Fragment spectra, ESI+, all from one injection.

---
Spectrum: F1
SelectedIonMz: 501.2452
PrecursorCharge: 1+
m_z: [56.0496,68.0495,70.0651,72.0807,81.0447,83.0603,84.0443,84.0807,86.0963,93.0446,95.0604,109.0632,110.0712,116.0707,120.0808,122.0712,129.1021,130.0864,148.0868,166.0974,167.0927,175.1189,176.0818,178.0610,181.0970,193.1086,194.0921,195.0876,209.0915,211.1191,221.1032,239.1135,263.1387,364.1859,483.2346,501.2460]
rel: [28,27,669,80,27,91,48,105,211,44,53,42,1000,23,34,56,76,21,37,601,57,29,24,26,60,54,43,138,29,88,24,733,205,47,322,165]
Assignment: Ion C24H33N6O6+, likely [M+H]+ of C24H32N6O6; structure open. Class: Polypeptides. Confidence 0.99. RT 3.4 min.
Ranked candidates for C24H32N6O6 [M+H]+: 0.21 CC(O)C(NC(=O)C(N)Cc1cnc[nH]1)C(=O)N1CCCC1C(=O)NC(Cc1ccccc1)C(=O)O (in silico); 0.79 not listed
Annotated peaks: 70.0651 C4H8N+; 72.0807 C4H10N+; 83.0603 C4H7N2+; 84.0443 C4H6NO+; 84.0807 C5H10N+; 86.0963 C5H12N+; 93.0446 C5H5N2+; 95.0604 C5H7N2+; 110.0712 C5H8N3+; 122.0712 C6H8N3+; 129.1021 C6H13N2O+; 166.0974 C8H12N3O+; 167.0927 C7H11N4O+; 181.0970 C9H13N2O2+; 193.1086 C9H13N4O+; 194.0921 C9H12N3O2+; 195.0876 C8H11N4O2+; 211.1191 C9H15N4O2+; 239.1135 C10H15N4O3+; 263.1387 C14H19N2O3+; 364.1859 C18H26N3O5+; 483.2346 C24H31N6O5+; 501.2460 precursor

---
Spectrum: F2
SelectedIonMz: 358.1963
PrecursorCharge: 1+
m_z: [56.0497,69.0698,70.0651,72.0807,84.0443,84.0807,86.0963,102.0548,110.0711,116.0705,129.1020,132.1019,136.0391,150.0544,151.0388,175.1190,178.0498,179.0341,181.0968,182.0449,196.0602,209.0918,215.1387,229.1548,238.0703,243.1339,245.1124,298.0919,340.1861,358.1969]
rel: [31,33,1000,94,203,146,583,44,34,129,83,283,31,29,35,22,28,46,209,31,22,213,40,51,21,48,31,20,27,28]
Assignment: Ion C16H28N3O6+, likely [M+H]+ of C16H27N3O6; structure open. Confidence 0.99. RT 3.2 min.
Ranked candidates for C16H27N3O6 [M+H]+: 0.15 Glu-Pro-Ile, CCC(C)C(NC(=O)C1CCCN1C(=O)C(N)CCC(=O)O)C(=O)O; 0.08 Glu-Pro-Leu, CC(C)CC(NC(=O)C1CCCN1C(=O)C(N)CCC(=O)O)C(=O)O; 0.06 Glu-Ile-Pro, CCC(C)C(NC(=O)C(N)CCC(=O)O)C(=O)N1CCCC1C(=O)O; 0.71 not listed
Annotated peaks: 70.0651 C4H8N+; 72.0807 C4H10N+; 84.0443 C4H6NO+; 84.0807 C5H10N+; 86.0963 C5H12N+; 102.0548 C4H8NO2+; 116.0705 C5H10NO2+; 129.1020 C6H13N2O+; 132.1019 C6H14NO2+; 179.0341 C9H7O4+; 181.0968 C9H13N2O2+; 209.0918 C10H13N2O3+; 215.1387 C10H19N2O3+; 229.1548 C11H21N2O3+; 243.1339 C11H19N2O4+; 358.1969 precursor

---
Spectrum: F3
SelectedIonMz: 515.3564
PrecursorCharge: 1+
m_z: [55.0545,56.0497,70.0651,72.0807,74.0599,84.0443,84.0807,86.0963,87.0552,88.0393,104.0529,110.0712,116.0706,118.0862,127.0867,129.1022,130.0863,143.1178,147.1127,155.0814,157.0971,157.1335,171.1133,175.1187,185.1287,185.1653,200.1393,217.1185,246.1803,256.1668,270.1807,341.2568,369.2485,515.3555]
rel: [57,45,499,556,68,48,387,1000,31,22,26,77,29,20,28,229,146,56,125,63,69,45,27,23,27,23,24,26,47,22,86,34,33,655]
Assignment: Ion C24H47N6O6+, likely [M+H]+ of C24H46N6O6; structure open. Class: Polypeptides. Confidence 0.93. RT 3.4 min.
Ranked candidates for C24H46N6O6 [M+H]+: 0.18 CC(N)C(=O)NC(C(=O)NC(C(=O)NC(C(=O)NC(CCCCN)C(=O)O)C(C)C)C(C)C)C(C)C (in silico); 0.82 not listed
Annotated peaks: 55.0545 C4H7+; 56.0497 C3H6N+; 70.0651 C4H8N+; 72.0807 C4H10N+; 74.0599 C3H8NO+; 84.0443 C4H6NO+; 84.0807 C5H10N+; 86.0963 C5H12N+; 110.0712 C5H8N3+; 129.1022 C6H13N2O+; 130.0863 C6H12NO2+; 143.1178 C7H15N2O+; 147.1127 C6H15N2O2+; 155.0814 C7H11N2O2+; 157.0971 C7H13N2O2+; 157.1335 C8H17N2O+; 246.1803 C11H24N3O3+; 270.1807 C13H24N3O3+; 515.3555 precursor

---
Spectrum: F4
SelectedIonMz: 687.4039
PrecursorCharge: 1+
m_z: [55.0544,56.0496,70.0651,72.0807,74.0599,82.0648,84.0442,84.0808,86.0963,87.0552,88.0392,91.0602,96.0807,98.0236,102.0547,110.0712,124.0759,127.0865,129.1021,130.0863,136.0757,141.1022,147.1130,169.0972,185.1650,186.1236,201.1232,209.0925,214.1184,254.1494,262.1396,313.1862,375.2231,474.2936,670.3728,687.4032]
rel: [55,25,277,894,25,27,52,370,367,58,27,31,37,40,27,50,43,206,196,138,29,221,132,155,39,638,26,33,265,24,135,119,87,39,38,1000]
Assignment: Ion C30H55N8O10+, likely [M+H]+ of C30H54N8O10; structure open. Class: Peptidomimetics. Confidence 0.98. RT 3.3 min.
Annotated peaks: 55.0544 C4H7+; 70.0651 C4H8N+; 72.0807 C4H10N+; 84.0442 C4H6NO+; 84.0808 C5H10N+; 86.0963 C5H12N+; 87.0552 C3H7N2O+; 96.0807 C6H10N+; 98.0236 C4H4NO2+; 110.0712 C5H8N3+; 124.0759 C7H10NO+; 127.0865 C6H11N2O+; 129.1021 C6H13N2O+; 130.0863 C6H12NO2+; 141.1022 C7H13N2O+; 147.1130 C6H15N2O2+; 169.0972 C8H13N2O2+; 185.1650 C10H21N2O+; 186.1236 C8H16N3O2+; 214.1184 C9H16N3O3+; 262.1396 C10H20N3O5+; 375.2231 C16H31N4O6+; 687.4032 precursor

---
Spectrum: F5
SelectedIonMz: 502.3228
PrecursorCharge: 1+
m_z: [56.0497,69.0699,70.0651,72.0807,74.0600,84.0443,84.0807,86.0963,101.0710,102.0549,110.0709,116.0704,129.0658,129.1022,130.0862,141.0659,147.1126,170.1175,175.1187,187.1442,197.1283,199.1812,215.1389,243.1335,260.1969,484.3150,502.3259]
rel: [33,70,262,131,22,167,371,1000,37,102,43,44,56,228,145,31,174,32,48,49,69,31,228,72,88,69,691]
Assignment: Ion C23H44N5O7+, likely [M+H]+ of C23H43N5O7; structure open. Class: Polypeptides. Confidence 0.98. RT 3.3 min.
Annotated peaks: 69.0699 C5H9+; 70.0651 C4H8N+; 72.0807 C4H10N+; 84.0443 C4H6NO+; 84.0807 C5H10N+; 86.0963 C5H12N+; 102.0549 C4H8NO2+; 110.0709 C5H8N3+; 116.0704 C5H10NO2+; 129.0658 C5H9N2O2+; 129.1022 C6H13N2O+; 130.0862 C6H12NO2+; 147.1126 C6H15N2O2+; 175.1187 C6H15N4O2+; 187.1442 C9H19N2O2+; 197.1283 C10H17N2O2+; 215.1389 C10H19N2O3+; 243.1335 C11H19N2O4+; 260.1969 C12H26N3O3+; 502.3259 precursor

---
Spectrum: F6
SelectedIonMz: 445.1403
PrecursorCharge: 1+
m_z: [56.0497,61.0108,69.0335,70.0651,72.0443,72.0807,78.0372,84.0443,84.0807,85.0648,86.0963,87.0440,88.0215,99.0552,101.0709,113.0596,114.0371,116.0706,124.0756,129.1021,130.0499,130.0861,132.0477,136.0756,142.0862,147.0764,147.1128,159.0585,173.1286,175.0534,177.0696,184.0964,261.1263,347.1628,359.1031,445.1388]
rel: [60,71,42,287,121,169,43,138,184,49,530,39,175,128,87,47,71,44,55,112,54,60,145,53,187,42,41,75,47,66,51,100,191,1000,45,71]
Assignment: Ion C15H30N2O9PS+, likely [M+H]+ of C15H29N2O9PS; structure open. Class: Carboxylic acids and derivatives. Confidence 0.93. RT 3.4 min.
Annotated peaks: 56.0497 C3H6N+; 61.0108 C2H5S+; 69.0335 C4H5O+; 70.0651 C4H8N+; 72.0443 C3H6NO+; 72.0807 C4H10N+; 78.0372 C2H8NS+; 84.0443 C4H6NO+; 84.0807 C5H10N+; 85.0648 C5H9O+; 86.0963 C5H12N+; 88.0215 C3H6NS+; 99.0552 C4H7N2O+; 101.0709 C4H9N2O+; 113.0596 C6H9O2+; 114.0371 C5H8NS+; 116.0706 C5H10NO2+; 124.0756 C7H10NO+; 129.1021 C6H13N2O+; 130.0499 C5H8NO3+; 130.0861 C6H12NO2+; 132.0477 C5H10NOS+; 136.0756 C8H10NO+; 142.0862 C7H12NO2+; 147.0764 C5H11N2O3+; 147.1128 C6H15N2O2+; 159.0585 C6H11N2OS+; 173.1286 C8H17N2O2+; 184.0964 C9H14NO3+; 261.1263 C11H21N2O3S+; 347.1628 C15H27N2O5S+; 359.1031 C11H24N2O7PS+; 445.1388 precursor

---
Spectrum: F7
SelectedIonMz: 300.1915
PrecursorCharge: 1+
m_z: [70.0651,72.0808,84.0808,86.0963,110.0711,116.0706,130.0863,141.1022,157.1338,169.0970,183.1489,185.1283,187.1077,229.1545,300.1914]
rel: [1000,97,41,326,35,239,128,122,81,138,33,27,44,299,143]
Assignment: Level 3: related to the [M+H]+ ion of diprotin A, CCC(C)C(N)C(=O)N1CCCC1C(=O)NC(C(=O)O)C(C)CC, with -C3H6 (-42.0470 Da). Ion C14H26N3O4+, neutral C14H25N3O4. Treat the relationship as a lead only. RT 3.3 min.
Annotated peaks: 70.0651 C4H8N+; 72.0808 C4H10N+; 84.0808 C5H10N+; 86.0963 C5H12N+; 116.0706 C5H10NO2+; 141.1022 C7H13N2O+; 169.0970 C8H13N2O2+; 183.1489 C10H19N2O+; 187.1077 C8H15N2O3+; 229.1545 C11H21N2O3+; 300.1914 precursor

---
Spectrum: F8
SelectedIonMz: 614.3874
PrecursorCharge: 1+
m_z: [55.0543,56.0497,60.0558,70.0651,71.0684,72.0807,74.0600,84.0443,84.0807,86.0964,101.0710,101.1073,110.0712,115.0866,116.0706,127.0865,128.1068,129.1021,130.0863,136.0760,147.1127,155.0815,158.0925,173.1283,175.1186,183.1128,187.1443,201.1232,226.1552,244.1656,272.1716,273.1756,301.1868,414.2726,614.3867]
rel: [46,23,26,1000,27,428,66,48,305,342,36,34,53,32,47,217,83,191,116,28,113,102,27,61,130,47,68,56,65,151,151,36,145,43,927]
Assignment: Ion C28H52N7O8+, likely [M+H]+ of C28H51N7O8; structure open. Class: Polypeptides. Confidence 0.97. RT 3.3 min.
Ranked candidates for C28H51N7O8 [M+H]+: 0.14 CC(C)CC(NC(=O)C(NC(=O)C(N)C(C)C)C(C)O)C(=O)NCC(=O)N1CCCC1C(=O)NC(CCCCN)C(=O)O (in silico); 0.86 not listed
Annotated peaks: 55.0543 C4H7+; 70.0651 C4H8N+; 72.0807 C4H10N+; 74.0600 C3H8NO+; 84.0443 C4H6NO+; 84.0807 C5H10N+; 86.0964 C5H12N+; 110.0712 C5H8N3+; 116.0706 C5H10NO2+; 127.0865 C6H11N2O+; 128.1068 C7H14NO+; 129.1021 C6H13N2O+; 130.0863 C6H12NO2+; 147.1127 C6H15N2O2+; 155.0815 C7H11N2O2+; 173.1283 C8H17N2O2+; 175.1186 C6H15N4O2+; 183.1128 C9H15N2O2+; 187.1443 C9H19N2O2+; 201.1232 C9H17N2O3+; 226.1552 C11H20N3O2+; 244.1656 C11H22N3O3+; 272.1716 C11H22N5O3+; 301.1868 C13H25N4O4+; 614.3867 precursor

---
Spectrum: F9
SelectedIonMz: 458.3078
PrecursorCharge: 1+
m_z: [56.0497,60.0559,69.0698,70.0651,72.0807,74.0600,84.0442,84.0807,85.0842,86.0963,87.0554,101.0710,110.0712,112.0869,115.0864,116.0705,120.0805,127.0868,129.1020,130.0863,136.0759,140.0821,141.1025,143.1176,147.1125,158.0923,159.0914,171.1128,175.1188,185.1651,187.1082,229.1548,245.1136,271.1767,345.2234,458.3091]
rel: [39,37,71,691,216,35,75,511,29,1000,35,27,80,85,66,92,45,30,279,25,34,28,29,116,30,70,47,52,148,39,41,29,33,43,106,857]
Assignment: Best ion formula, uncertain: C20H40N7O5+. Confidence 0.72. RT 3.4 min.
Annotated peaks: 69.0698 C5H9+; 70.0651 C4H8N+; 72.0807 C4H10N+; 84.0442 C4H6NO+; 84.0807 C5H10N+; 86.0963 C5H12N+; 110.0712 C5H8N3+; 112.0869 C5H10N3+; 115.0864 C5H11N2O+; 116.0705 C5H10NO2+; 120.0805 C8H10N+; 129.1020 C6H13N2O+; 143.1176 C7H15N2O+; 158.0923 C6H12N3O2+; 159.0914 C10H11N2+; 171.1128 C8H15N2O2+; 175.1188 C6H15N4O2+; 187.1082 C8H15N2O3+; 271.1767 C12H23N4O3+; 345.2234 C14H29N6O4+; 458.3091 precursor

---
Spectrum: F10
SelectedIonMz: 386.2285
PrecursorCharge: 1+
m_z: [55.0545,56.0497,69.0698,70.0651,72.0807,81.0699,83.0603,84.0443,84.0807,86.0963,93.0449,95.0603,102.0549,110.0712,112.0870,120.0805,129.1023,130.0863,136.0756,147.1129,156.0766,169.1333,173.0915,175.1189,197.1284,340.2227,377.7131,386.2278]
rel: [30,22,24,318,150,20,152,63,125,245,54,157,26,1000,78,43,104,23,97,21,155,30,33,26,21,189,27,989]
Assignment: Best ion formula, uncertain: C18H32N3O6+. Class: Carboxylic acids and derivatives. Confidence 0.89. RT 3.3 min.
Annotated peaks: 70.0651 C4H8N+; 72.0807 C4H10N+; 83.0603 C4H7N2+; 84.0443 C4H6NO+; 84.0807 C5H10N+; 86.0963 C5H12N+; 93.0449 C5H5N2+; 95.0603 C5H7N2+; 110.0712 C5H8N3+; 112.0870 C5H10N3+; 120.0805 C8H10N+; 129.1023 C6H13N2O+; 136.0756 C8H10NO+; 156.0766 C6H10N3O2+; 340.2227 C17H30N3O4+; 386.2278 precursor

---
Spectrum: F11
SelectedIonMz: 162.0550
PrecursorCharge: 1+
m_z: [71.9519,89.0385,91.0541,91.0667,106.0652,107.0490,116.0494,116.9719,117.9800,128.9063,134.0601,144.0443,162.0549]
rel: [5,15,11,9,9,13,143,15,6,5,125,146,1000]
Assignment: Ion C9H8NO2+, likely [M+H]+ of C9H7NO2; structure open. Class: Quinolines and derivatives. Confidence 0.96. RT 3.3 min.
Ranked candidates for C9H7NO2 [M+H]+: 0.06 Quinoline-4,8-diol, Oc1ccnc2c(O)cccc12; 0.05 quinoline-2,6-diol, Oc1ccc2nc(O)ccc2c1; 0.04 1,5-isoquinolinediol, O=c1[nH]ccc2c(O)cccc12; 0.04 4,6-Dihydroxyquinoline, O=c1cc[nH]c2ccc(O)cc12; 0.81 not listed
Annotated peaks: 89.0385 C7H5+; 91.0541 C7H7+; 106.0652 C7H8N+; 107.0490 C7H7O+; 116.0494 C8H6N+; 134.0601 C8H8NO+; 144.0443 C9H6NO+; 162.0549 precursor

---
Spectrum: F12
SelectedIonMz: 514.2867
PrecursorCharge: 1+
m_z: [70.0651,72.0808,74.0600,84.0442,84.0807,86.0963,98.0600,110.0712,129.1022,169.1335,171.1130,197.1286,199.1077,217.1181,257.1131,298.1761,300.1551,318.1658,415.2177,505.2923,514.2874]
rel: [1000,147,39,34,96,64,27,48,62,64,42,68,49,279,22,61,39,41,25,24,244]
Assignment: Ion C23H40N5O8+, likely [M+H]+ of C23H39N5O8; structure open. Class: Peptidomimetics. Confidence 0.99. RT 3.3 min.
Ranked candidates for C23H39N5O8 [M+H]+: 0.19 CC(C)C(N)C(=O)N1CCCC1C(=O)NC(C(=O)N1CCCC1C(=O)NC(C(=O)O)C(C)O)C(C)O (in silico); 0.81 not listed
Annotated peaks: 70.0651 C4H8N+; 72.0808 C4H10N+; 84.0807 C5H10N+; 86.0963 C5H12N+; 110.0712 C5H8N3+; 129.1022 C6H13N2O+; 169.1335 C9H17N2O+; 171.1130 C8H15N2O2+; 197.1286 C10H17N2O2+; 199.1077 C9H15N2O3+; 217.1181 C9H17N2O4+; 298.1761 C14H24N3O4+; 318.1658 C13H24N3O6+; 514.2874 precursor

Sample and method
Species: Mus musculus
Acquired on: Q Exactive
Extract: 70% methanol
Material: feces
Genotype: wild type
Dataset: BAAT knockout mouse metabolome
MassIVE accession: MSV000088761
